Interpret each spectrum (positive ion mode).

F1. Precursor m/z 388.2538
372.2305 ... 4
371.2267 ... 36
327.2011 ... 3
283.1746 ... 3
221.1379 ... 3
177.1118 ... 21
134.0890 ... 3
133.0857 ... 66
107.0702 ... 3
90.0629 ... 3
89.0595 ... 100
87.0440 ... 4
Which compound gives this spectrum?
[M+NH4]+ of C16H34O9: Octaethylene glycol, OCCOCCOCCOCCOCCOCCOCCOCCO. Class: Organooxygen compounds. It comes off at 2.6 min.
Structure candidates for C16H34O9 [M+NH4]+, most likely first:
  Octaethylene glycol, OCCOCCOCCOCCOCCOCCOCCOCCO, p=0.91
  not listed, p=0.09

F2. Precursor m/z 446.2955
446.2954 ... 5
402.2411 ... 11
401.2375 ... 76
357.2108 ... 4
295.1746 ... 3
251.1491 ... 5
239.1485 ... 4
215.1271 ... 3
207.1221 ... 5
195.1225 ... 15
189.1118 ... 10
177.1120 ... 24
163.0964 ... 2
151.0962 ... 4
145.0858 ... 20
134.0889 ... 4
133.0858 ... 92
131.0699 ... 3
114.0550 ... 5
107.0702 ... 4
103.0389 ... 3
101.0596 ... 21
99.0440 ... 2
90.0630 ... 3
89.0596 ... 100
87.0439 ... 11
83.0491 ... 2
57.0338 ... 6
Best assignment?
Likely formula C19H40O10 ([M+NH4]+, ion C19H44NO10+). It comes off at 2.6 min.

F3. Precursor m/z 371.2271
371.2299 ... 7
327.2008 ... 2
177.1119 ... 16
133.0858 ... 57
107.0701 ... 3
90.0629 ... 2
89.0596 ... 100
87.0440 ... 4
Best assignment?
Composition C16H35O9+; not identified further. Class: Organooxygen compounds. It comes off at 2.6 min.

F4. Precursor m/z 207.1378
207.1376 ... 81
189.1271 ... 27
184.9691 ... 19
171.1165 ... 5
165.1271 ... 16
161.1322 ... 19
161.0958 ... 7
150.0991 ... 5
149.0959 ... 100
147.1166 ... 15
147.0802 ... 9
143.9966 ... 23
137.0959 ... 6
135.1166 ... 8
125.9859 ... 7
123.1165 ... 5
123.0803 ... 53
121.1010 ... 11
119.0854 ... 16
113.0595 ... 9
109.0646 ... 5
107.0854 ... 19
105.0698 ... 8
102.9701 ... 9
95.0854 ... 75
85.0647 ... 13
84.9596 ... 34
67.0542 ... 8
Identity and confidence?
Composition C13H19O2+; not identified further. It comes off at 2.6 min.

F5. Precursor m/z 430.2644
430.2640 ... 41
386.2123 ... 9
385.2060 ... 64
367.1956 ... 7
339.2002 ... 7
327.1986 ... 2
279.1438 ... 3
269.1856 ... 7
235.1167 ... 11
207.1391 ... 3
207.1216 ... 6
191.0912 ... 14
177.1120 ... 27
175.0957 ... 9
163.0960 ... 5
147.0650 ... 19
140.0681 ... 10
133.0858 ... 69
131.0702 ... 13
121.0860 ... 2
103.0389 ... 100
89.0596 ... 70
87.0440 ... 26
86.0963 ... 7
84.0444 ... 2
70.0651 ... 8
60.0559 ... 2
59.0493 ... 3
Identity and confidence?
Likely formula C18H36O10 ([M+NH4]+, ion C18H40NO10+). It comes off at 2.6 min.
Structure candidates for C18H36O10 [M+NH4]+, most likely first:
  CCOC(=O)COCCOCCOCCOCCOCCOCCOCCO, p=0.35
  COC(=O)CCOCCOCCOCCOCCOCCOCCOCCO, p=0.13
  not listed, p=0.52

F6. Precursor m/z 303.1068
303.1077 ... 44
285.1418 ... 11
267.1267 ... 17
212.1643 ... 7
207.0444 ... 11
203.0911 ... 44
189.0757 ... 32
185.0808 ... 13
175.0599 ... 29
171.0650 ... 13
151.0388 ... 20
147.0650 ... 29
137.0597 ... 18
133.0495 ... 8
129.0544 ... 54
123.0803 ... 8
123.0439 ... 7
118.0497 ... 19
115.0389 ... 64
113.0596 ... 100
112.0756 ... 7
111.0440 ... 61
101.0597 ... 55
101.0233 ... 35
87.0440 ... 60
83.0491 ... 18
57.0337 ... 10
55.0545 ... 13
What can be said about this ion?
Composition C13H19O8+; not identified further. It comes off at 2.6 min.

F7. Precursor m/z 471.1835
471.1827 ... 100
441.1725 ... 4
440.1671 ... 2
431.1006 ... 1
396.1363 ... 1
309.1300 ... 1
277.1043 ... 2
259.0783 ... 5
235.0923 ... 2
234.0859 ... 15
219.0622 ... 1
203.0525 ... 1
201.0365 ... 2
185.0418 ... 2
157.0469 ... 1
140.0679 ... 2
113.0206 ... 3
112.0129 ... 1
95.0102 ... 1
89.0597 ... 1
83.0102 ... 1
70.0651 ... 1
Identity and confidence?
Likely formula C20H32O11 ([M+Na]+, ion C20H32NaO11+). Class: Benzene and substituted derivatives. It comes off at 2.6 min.
Structure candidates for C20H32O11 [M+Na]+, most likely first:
  COc1cc(CCCO)cc(OC)c1OC(CO)COC1OC(CO)C(O)C(O)C1O (in silico), p=0.19
  COc1cc(OC(CO)COC2OC(CO)C(O)C(O)C2O)c(OC)cc1CCCO, p=0.13
  not listed, p=0.68

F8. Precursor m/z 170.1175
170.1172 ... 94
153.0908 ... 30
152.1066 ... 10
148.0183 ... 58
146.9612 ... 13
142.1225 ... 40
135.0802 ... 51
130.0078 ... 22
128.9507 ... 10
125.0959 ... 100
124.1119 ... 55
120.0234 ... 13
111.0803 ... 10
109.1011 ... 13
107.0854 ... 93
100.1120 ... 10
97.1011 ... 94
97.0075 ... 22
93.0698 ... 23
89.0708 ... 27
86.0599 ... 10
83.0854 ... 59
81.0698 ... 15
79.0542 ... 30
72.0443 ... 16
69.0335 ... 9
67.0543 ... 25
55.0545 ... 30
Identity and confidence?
Composition C9H16NO2+; not identified further. It comes off at 2.6 min.

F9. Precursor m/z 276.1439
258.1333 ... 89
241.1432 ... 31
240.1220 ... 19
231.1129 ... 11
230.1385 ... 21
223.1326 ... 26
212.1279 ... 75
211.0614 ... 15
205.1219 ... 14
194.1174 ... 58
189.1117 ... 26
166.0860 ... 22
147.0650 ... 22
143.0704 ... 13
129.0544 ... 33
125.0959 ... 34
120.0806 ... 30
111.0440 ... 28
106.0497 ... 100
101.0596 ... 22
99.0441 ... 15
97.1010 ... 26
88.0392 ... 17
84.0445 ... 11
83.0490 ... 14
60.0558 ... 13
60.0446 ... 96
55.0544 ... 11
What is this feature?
Likely formula C12H21NO6 ([M+H]+, ion C12H22NO6+). It comes off at 2.7 min.
Structure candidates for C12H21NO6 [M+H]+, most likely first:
  O=C(O)CCCCCCCC(=O)NC(CO)C(=O)O (in silico), p=0.19
  not listed, p=0.81

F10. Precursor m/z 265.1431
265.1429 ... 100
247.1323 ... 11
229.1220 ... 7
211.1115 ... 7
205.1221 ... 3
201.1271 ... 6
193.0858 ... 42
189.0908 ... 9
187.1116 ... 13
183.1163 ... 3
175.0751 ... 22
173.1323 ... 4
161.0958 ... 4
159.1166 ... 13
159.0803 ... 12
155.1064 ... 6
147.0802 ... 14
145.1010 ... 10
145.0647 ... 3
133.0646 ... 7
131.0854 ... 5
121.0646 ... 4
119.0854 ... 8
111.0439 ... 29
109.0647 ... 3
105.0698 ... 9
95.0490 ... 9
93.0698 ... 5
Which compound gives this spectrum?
Composition C15H21O4+; not identified further. It comes off at 2.7 min.

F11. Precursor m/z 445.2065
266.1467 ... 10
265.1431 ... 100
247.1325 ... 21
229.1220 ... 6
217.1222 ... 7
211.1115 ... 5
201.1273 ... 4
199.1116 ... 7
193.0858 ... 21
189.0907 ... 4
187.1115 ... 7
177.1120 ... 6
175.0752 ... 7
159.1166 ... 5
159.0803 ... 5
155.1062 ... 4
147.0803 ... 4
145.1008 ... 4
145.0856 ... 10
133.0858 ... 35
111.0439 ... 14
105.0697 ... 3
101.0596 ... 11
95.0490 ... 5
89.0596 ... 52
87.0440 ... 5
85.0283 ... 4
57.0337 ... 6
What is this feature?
C21H32O10, [M+H]+: CC(C=CC1(O)C2(C)COC1(C)CC(OC1OC(CO)C(O)C(O)C1O)C2)=CC(=O)O or an isomer (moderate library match). Compound class: Lipids and lipid-like molecules / Prenol lipids. It comes off at 2.7 min.

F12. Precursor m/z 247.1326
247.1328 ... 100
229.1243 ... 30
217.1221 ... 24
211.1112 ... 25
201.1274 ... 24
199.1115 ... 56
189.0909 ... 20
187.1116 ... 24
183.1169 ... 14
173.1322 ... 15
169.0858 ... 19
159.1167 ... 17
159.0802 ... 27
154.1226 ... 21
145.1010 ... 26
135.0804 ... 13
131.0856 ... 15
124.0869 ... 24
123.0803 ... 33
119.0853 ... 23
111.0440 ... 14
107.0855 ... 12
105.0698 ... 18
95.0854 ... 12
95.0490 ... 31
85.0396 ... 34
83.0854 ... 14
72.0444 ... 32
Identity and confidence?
Composition C15H19O3+; not identified further. It comes off at 2.7 min.

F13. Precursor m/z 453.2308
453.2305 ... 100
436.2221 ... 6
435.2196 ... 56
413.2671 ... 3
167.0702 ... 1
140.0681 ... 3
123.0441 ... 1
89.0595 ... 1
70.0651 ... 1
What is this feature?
Unassigned. It comes off at 2.8 min.

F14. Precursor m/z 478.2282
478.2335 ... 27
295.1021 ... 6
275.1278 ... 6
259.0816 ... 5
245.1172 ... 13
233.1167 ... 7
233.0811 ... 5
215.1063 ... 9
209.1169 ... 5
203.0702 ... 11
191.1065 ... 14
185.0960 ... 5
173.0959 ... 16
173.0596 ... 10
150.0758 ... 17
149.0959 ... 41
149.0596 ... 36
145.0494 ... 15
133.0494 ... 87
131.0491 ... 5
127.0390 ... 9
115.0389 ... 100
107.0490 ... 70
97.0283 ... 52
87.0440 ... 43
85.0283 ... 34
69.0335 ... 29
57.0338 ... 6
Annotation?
C21H32O11, [M+NH4]+, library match (level 2). SMILES CC(CCc1ccc(O)cc1)OC1OC(COC2OCC(O)(CO)C2O)C(O)C(O)C1O Regioisomers cannot be ruled out by MS2. (Lipids and lipid-like molecules > Fatty Acyls). It comes off at 2.8 min.

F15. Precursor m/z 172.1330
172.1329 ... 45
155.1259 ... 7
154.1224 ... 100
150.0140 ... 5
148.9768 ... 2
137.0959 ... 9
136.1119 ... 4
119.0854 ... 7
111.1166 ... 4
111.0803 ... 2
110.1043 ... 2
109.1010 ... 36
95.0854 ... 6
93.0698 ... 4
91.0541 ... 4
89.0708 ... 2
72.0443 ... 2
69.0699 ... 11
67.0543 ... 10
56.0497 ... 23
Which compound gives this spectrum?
Composition C9H18NO2+; not identified further. It comes off at 2.8 min.

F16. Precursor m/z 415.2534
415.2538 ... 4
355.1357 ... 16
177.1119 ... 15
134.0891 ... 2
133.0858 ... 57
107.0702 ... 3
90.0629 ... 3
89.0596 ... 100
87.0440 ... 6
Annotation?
Level 3: C18H38O10 | [M+H]+ | Nonaethylene glycol or isomer | C(COCCOCCOCCOCCOCCO)OCCOCCOCCO. Class: Organooxygen compounds. It comes off at 2.8 min.

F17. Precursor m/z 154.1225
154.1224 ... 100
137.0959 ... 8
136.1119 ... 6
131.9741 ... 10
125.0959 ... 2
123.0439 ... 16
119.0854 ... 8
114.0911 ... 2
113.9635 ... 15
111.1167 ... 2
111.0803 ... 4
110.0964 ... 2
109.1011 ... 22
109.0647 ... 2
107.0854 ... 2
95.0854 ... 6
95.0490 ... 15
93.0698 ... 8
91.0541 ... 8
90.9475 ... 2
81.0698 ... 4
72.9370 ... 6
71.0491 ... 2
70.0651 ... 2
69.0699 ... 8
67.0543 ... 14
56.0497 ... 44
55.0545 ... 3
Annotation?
Composition C9H16NO+; not identified further. It comes off at 2.8 min.

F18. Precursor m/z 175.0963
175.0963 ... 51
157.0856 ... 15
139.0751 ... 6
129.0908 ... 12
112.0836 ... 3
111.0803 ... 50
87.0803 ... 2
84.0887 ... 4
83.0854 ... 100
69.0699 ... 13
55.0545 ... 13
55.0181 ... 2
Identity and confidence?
Composition C8H15O4+; not identified further. Class: Fatty Acyls. Possibly formed in the source. It comes off at 2.8 min.

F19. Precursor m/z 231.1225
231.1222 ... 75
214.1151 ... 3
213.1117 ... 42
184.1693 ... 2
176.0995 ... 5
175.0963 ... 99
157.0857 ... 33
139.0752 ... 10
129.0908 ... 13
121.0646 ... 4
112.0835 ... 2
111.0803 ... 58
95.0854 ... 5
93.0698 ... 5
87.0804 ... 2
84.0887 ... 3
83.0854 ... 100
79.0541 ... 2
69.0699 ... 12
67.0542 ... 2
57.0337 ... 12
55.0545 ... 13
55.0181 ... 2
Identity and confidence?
Composition C11H19O5+; not identified further. It comes off at 2.8 min.

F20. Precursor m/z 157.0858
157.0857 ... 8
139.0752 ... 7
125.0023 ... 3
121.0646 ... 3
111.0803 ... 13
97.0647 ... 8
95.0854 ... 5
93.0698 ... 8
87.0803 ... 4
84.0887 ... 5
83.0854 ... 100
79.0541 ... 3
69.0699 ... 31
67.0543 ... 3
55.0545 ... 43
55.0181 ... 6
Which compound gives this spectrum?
Composition C8H13O3+; not identified further. Possibly formed in the source. It comes off at 2.9 min.

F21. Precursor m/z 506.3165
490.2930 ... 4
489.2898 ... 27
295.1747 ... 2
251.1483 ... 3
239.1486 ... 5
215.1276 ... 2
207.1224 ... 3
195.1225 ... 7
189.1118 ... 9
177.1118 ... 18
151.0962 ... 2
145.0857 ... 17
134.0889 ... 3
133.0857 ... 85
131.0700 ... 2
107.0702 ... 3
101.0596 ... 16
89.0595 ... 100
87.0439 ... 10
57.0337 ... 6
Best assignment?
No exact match. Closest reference: dodecaethylene glycol, OCCOCCOCCOCCOCCOCCOCCOCCOCCOCCOCCOCCO ([M+NH4]+ 564.3590), shifted by -58.0419 (-C3H6O). That gives C21H44O12 ([M+NH4]+). The scaffold is a hypothesis. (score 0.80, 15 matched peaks). It comes off at 2.9 min.

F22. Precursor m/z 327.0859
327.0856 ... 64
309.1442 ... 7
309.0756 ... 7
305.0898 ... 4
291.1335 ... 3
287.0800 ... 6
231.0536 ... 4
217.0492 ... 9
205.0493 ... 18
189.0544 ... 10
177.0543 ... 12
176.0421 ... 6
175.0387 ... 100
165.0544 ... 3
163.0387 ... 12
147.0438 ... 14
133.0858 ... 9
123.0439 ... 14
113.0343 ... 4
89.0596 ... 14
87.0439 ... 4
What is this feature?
Composition C18H15O6+; not identified further. Class: Flavonoids. It comes off at 2.9 min.

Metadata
Source given for the study: built environment
MS platform: Q Exactive
Method: C18 positive ESI Q Exactive Plus
Extract: 50% ethanol
Setting: research building
Material: metal surface swab
Surface location: door_handle_lab
Project: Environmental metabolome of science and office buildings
Tags: built environment
Accession: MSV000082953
